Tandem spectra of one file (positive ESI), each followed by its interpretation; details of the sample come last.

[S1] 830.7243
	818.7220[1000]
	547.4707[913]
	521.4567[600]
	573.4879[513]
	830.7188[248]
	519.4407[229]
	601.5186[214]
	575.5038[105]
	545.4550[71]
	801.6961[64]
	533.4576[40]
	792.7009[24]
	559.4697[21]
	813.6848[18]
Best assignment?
Peaks explained: 573.4879 C37H65O4+, 547.4707 C35H63O4+, 521.4567 C33H61O4+. Composition C52H96NO6+; not identified further. Class: Glycerolipids. RT 9.9 min.

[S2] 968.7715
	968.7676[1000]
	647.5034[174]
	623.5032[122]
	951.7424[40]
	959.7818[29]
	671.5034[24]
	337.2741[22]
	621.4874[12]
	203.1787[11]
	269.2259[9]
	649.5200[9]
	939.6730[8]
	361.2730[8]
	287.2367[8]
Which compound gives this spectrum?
Fragments: 951.7424 C63H99O6+, 671.5034 C45H67O4+, 647.5034 C43H67O4+, 623.5032 C41H67O4+, 621.4874 C41H65O4+, 337.2741 C21H37O3+. Level 3: TG 60:12 | C63H98O6 | [M+NH4]+. RT 9.9 min.

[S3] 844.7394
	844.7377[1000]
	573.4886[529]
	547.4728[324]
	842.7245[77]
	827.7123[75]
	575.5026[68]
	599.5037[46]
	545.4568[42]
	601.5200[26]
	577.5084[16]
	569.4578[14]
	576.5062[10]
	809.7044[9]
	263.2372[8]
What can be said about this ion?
Level 3: TG 50:4 | C53H94O6 | [M+NH4]+. RT 9.9 min.

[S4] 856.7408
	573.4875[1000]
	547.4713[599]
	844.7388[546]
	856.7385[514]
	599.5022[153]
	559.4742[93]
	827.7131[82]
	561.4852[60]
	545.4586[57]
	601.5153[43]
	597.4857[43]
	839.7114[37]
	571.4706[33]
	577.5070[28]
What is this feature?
Main product ions: 599.5022 C39H67O4+, 573.4875 C37H65O4+, 547.4713 C35H63O4+. Composition C54H98NO6+; not identified further. Class: Glycerolipids. RT 9.9 min.

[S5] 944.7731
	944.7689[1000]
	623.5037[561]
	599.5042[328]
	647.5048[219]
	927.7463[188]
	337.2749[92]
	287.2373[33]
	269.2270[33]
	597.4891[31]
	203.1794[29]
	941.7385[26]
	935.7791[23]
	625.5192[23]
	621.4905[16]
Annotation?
Fragments: 927.7463 C61H99O6+, 647.5048 C43H67O4+, 623.5037 C41H67O4+, 599.5042 C39H67O4+. triacylglycerol; TG 58:10; C61H98O6; [M+NH4]+. RT 10.0 min.

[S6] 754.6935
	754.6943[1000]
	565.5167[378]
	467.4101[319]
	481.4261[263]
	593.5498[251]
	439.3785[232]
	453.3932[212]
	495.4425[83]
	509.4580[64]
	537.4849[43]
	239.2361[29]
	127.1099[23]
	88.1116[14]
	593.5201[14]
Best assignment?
Peaks explained: 565.5167 C36H69O4+, 481.4261 C30H57O4+, 467.4101 C29H55O4+. Lipid: TG 43:0 (C46H88O6, [M+NH4]+). RT 10.0 min.

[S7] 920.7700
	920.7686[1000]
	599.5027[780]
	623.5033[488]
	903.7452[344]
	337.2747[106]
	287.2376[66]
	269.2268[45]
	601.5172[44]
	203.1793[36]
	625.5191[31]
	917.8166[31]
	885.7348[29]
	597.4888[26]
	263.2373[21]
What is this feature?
Level 3: TG 56:8 | C59H98O6 | [M+NH4]+. Only the total of carbons and double bonds is known. RT 10.0 min.

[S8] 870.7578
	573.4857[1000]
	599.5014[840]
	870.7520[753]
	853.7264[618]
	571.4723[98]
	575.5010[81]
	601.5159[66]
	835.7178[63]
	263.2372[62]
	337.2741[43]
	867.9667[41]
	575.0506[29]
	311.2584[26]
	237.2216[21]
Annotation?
Fragment formulas: 599.5014 C39H67O4+, 573.4857 C37H65O4+. Level 3: TG 52:5 | C55H96O6 | [M+NH4]+. RT 10.0 min.

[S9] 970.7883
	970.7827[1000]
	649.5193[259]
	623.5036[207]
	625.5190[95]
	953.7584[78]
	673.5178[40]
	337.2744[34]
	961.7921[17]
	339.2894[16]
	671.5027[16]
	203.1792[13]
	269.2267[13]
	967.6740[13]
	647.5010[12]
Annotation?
Peaks explained: 649.5193 C43H69O4+, 623.5036 C41H67O4+. Lipid: TG 60:11 (C63H100O6, [M+NH4]+). RT 10.1 min.

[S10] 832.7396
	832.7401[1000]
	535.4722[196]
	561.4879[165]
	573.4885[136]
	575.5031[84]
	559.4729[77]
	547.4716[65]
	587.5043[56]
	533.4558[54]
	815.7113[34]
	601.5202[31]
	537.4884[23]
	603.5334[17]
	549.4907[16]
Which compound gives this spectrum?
Assigned ions: 575.5031 C37H67O4+, 573.4885 C37H65O4+, 561.4879 C36H65O4+, 559.4729 C36H63O4+, 547.4716 C35H63O4+, 535.4722 C34H63O4+. [M+NH4]+ of TG 49:3, C52H94O6 (rule-based lipid annotation). RT 10.1 min.

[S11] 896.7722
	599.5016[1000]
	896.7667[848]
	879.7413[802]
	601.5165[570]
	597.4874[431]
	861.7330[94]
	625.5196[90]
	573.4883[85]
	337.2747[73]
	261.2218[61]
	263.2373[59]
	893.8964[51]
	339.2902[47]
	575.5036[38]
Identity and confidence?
Fragment formulas: 879.7413 C57H99O6+, 599.5016 C39H67O4+. triacylglycerol; TG 54:6; C57H98O6; [M+NH4]+. RT 10.1 min.

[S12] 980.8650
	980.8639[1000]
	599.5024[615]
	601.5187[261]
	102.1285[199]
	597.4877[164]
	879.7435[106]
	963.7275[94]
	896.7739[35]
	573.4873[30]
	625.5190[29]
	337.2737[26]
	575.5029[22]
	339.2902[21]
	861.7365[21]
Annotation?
Assigned ions: 896.7739 C57H102NO6+, 879.7435 C57H99O6+, 601.5187 C39H69O4+, 599.5024 C39H67O4+, 597.4877 C39H65O4+, 573.4873 C37H65O4+. Composition C63H114NO6+; not identified further. Class: Glycerolipids. RT 10.1 min.

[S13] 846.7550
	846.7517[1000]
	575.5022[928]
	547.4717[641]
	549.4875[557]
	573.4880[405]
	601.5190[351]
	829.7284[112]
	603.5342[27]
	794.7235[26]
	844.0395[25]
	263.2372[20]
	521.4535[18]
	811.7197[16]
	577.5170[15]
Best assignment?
triacylglycerol; TG 50:3; C53H96O6; [M+NH4]+. Only the total of carbons and double bonds is known. RT 10.2 min.

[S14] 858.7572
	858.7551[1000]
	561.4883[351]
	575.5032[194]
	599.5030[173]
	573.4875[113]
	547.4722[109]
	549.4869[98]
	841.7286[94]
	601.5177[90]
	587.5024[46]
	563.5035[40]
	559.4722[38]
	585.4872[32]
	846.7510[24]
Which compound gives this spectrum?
Assigned ions: 575.5032 C37H67O4+, 561.4883 C36H65O4+. [M+NH4]+ of TG 51:4, C54H96O6 (rule-based lipid annotation). RT 10.2 min.

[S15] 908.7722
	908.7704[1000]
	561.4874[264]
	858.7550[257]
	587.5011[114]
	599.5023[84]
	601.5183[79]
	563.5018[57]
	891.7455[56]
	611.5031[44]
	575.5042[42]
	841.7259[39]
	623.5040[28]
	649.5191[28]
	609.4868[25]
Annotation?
Main product ions: 858.7550 C54H100NO6+, 587.5011 C38H67O4+, 561.4874 C36H65O4+. Composition C58H102NO6+; not identified further. Class: Glycerolipids. RT 10.2 min.

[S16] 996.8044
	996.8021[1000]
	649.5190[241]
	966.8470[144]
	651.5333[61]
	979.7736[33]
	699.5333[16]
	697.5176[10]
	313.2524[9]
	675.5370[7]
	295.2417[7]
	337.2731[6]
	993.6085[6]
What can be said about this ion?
Assigned ions: 979.7736 C65H103O6+, 651.5333 C43H71O4+, 649.5190 C43H69O4+. Level 3: TG 62:12 | C65H102O6 | [M+NH4]+. RT 10.2 min.

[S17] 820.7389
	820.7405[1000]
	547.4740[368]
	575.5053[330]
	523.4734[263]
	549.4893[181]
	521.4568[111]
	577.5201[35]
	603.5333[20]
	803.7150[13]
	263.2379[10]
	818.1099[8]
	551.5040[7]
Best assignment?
Main product ions: 575.5053 C37H67O4+, 547.4740 C35H63O4+, 523.4734 C33H63O4+. Level 3: TG 48:2 | C51H94O6 | [M+NH4]+. Only the total of carbons and double bonds is known. RT 10.2 min.

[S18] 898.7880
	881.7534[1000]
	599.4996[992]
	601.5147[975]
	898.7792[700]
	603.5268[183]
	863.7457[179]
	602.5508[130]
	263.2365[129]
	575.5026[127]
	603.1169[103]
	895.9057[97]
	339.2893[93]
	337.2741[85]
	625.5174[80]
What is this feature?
Fragment formulas: 881.7534 C57H101O6+, 863.7457 C57H99O5+, 602.5508 C39H72NO3+, 599.4996 C39H67O4+. Lipid: TG 54:5 (C57H100O6, [M+NH4]+). RT 10.3 min.

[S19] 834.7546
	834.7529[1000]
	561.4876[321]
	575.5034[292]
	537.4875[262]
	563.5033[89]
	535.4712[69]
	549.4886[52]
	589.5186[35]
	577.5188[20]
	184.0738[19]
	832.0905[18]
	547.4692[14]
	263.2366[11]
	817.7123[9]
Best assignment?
Fragments: 575.5034 C37H67O4+, 563.5033 C36H67O4+, 561.4876 C36H65O4+, 549.4886 C35H65O4+, 537.4875 C34H65O4+, 535.4712 C34H63O4+. Level 3: TG 49:2 | C52H96O6 | [M+NH4]+. Only the total of carbons and double bonds is known. RT 10.3 min.

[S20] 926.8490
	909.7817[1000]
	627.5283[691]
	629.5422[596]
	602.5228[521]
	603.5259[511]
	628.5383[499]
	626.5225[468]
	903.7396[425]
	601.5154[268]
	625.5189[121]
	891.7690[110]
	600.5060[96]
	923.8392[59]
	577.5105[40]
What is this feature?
No confident match or formula. RT 10.3 min.

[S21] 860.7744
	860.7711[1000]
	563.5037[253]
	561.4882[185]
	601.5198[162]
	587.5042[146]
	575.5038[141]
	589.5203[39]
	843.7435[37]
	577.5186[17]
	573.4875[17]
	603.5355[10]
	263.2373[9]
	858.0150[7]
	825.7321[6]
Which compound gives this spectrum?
Level 3: TG 51:3 | C54H98O6 | [M+NH4]+. RT 10.4 min.

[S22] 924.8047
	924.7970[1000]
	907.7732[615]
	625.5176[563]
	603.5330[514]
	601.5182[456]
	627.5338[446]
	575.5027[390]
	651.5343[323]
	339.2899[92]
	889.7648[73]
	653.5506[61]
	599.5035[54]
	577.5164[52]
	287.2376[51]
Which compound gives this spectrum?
Level 3: TG 56:6 | C59H102O6 | [M+NH4]+. RT 10.4 min.

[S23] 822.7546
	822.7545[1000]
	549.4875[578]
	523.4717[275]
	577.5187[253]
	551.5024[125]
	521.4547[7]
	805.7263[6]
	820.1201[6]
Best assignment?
Assigned ions: 577.5187 C37H69O4+, 551.5024 C35H67O4+, 549.4875 C35H65O4+, 523.4717 C33H63O4+. Level 3: TG 48:1 | C51H96O6 | [M+NH4]+. RT 10.4 min.

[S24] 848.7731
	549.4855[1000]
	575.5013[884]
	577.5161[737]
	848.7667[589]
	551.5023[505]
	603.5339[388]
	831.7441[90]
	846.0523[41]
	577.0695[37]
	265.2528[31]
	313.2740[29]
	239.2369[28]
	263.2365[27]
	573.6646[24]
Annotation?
Fragments: 575.5013 C37H67O4+, 549.4855 C35H65O4+. Level 3: TG 50:2 | C53H98O6 | [M+NH4]+. RT 10.4 min.

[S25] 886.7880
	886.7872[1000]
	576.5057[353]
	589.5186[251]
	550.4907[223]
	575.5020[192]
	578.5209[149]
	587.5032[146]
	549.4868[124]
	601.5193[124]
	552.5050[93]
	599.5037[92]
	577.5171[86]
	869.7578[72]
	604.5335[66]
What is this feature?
Assigned ions: 589.5186 C38H69O4+, 587.5032 C38H67O4+, 575.5020 C37H67O4+, 549.4868 C35H65O4+. Lipid: TG 53:4 (C56H100O6, [M+NH4]+). Only the total of carbons and double bonds is known. RT 10.4 min.

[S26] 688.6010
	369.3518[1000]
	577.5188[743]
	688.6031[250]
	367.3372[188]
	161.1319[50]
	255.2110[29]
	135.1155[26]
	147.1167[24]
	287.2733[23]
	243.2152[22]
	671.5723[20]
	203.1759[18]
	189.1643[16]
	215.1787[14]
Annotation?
Fragment formulas: 369.3518 C27H45+, 367.3372 C27H43+. Composition C47H78NO2+; not identified further. Class: Steroids and steroid derivatives. RT 10.4 min.

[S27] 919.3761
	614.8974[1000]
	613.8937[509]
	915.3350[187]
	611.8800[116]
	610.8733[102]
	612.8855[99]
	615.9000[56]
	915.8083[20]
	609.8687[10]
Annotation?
Not annotated. RT 10.5 min.

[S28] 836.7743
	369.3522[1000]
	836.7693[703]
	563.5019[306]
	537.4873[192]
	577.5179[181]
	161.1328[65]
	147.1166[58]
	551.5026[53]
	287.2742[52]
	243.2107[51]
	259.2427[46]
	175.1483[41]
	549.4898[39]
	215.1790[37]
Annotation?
Main product ions: 577.5179 C37H69O4+, 563.5019 C36H67O4+, 537.4873 C34H65O4+, 369.3522 C27H45+. triacylglycerol; TG 49:1; C52H98O6; [M+NH4]+. Sum composition; the individual chains are not resolved. RT 10.5 min.

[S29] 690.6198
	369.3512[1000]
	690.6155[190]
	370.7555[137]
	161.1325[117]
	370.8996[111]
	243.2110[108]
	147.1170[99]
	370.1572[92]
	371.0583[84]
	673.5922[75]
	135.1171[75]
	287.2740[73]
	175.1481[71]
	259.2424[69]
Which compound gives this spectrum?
Peaks explained: 369.3512 C27H45+, 243.2110 C18H27+, 161.1325 C12H17+, 147.1170 C11H15+. CE 20:4, C47H76O2, [M+NH4]+; cholesteryl ester by its class-specific fragments. Double-bond position and branching are not determined. RT 10.6 min.

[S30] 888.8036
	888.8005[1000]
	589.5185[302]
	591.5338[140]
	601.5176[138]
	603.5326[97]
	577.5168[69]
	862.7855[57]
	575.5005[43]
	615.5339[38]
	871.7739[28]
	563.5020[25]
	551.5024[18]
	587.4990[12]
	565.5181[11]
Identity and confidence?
Main product ions: 862.7855 C54H104NO6+, 603.5326 C39H71O4+, 601.5176 C39H69O4+, 591.5338 C38H71O4+, 589.5185 C38H69O4+, 577.5168 C37H69O4+. Level 3: TG 53:3 | C56H102O6 | [M+NH4]+. RT 10.6 min.

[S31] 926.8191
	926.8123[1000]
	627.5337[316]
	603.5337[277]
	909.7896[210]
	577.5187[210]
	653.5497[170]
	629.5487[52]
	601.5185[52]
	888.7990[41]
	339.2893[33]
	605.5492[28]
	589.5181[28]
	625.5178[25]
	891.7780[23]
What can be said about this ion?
Fragment formulas: 909.7896 C59H105O6+, 627.5337 C41H71O4+, 603.5337 C39H71O4+, 577.5187 C37H69O4+. Lipid: TG 56:5 (C59H104O6, [M+NH4]+). RT 10.6 min.

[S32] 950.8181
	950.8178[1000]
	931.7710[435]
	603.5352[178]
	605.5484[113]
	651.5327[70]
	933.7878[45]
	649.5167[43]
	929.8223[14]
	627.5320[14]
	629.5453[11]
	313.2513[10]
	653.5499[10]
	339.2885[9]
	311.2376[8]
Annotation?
Assigned ions: 933.7878 C61H105O6+, 651.5327 C43H71O4+, 649.5167 C43H69O4+, 605.5484 C39H73O4+, 603.5352 C39H71O4+. [M+NH4]+ of TG 58:7, C61H104O6 (rule-based lipid annotation). RT 10.6 min.

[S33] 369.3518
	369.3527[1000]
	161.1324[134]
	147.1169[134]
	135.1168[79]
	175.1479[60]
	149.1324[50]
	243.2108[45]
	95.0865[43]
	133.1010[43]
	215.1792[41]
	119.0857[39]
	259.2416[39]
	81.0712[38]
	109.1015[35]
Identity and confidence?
Peaks explained: 161.1324 C12H17+, 147.1169 C11H15+. Composition C27H45+; not identified further. Class: Steroids and steroid derivatives. May be an in-source fragment. RT 10.6 min.

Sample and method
Source: Mus musculus
Run details: treatment: maternal Western diet plus BPA; material: plasma; time: 10 months
Data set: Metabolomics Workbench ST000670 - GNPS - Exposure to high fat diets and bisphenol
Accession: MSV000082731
